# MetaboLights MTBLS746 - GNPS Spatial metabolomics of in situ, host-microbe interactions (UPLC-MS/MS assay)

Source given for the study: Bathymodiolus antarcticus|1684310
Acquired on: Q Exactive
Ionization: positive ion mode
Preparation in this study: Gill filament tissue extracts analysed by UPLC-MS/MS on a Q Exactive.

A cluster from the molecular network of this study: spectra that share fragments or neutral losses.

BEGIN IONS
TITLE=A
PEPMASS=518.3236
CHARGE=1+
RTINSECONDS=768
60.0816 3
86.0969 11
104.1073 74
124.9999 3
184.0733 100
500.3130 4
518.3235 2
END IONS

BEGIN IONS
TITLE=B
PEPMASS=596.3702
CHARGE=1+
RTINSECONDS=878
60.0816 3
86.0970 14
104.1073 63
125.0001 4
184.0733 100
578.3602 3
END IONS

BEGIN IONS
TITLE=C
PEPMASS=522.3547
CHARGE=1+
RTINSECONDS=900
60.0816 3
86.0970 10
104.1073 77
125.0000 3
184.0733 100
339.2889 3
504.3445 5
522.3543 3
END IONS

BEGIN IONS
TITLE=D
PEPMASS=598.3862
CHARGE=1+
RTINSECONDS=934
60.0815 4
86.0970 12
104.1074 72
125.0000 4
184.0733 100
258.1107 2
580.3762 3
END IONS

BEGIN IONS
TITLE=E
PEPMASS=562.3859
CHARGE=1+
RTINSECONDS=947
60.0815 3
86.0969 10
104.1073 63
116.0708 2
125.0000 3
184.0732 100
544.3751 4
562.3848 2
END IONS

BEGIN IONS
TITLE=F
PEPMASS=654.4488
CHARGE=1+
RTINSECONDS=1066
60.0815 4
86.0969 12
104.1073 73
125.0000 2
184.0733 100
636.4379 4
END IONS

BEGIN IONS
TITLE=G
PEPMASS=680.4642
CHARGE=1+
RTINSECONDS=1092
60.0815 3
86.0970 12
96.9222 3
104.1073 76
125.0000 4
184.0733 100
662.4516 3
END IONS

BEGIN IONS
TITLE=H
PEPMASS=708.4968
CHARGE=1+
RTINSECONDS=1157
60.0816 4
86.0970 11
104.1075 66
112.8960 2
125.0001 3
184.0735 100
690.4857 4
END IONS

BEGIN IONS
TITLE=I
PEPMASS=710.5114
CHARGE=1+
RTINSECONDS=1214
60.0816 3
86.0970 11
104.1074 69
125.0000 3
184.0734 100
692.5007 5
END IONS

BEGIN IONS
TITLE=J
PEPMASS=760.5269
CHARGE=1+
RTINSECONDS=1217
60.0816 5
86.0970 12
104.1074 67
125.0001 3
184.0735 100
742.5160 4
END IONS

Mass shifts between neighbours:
B = A +C6H6 (78.0466)
D = B +H2 (2.0160)
G = A +C12H18 (162.1406)
F = D +C4H8 (56.0626)
D = C +C6H4 (76.0315)
H = D +C8H14 (110.1105)
I = D +C8H16 (112.1252)
D = E +C3 (36.0003)
J = D +C12H18 (162.1406)

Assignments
B: LPC 24:6, C32H54NO7P, [M+H]+; lysophosphatidylcholine by its class-specific fragments. The chain is known only by its carbons and double bonds.
A: Level 3: LPC 18:3 | C26H48NO7P | [M+H]+. Double-bond position and branching are not determined.
D: [M+H]+ of LPC 24:5, C32H56NO7P (rule-based lipid annotation).
G: ether phosphatidylcholine; PC O-30:6; C38H66NO7P; [M+H]+. Sum composition; the individual chains are not resolved.
F: Lipid: PC O-28:5 (C36H64NO7P, [M+H]+). Sum composition; the individual chains are not resolved.
C: LPC 18:1, C26H52NO7P, [M+H]+; lysophosphatidylcholine by its class-specific fragments.
H: ether phosphatidylcholine; PC O-32:6; C40H70NO7P; [M+H]+. Sum composition; the individual chains are not resolved.
I: Lipid: PC O-32:5 (C40H72NO7P, [M+H]+). Sum composition; the individual chains are not resolved.
E: Level 3: LPC 21:2 | C29H56NO7P | [M+H]+. Double-bond position and branching are not determined.
J: ether phosphatidylcholine; PC O-36:8; C44H74NO7P; [M+H]+. Sum composition; the individual chains are not resolved.
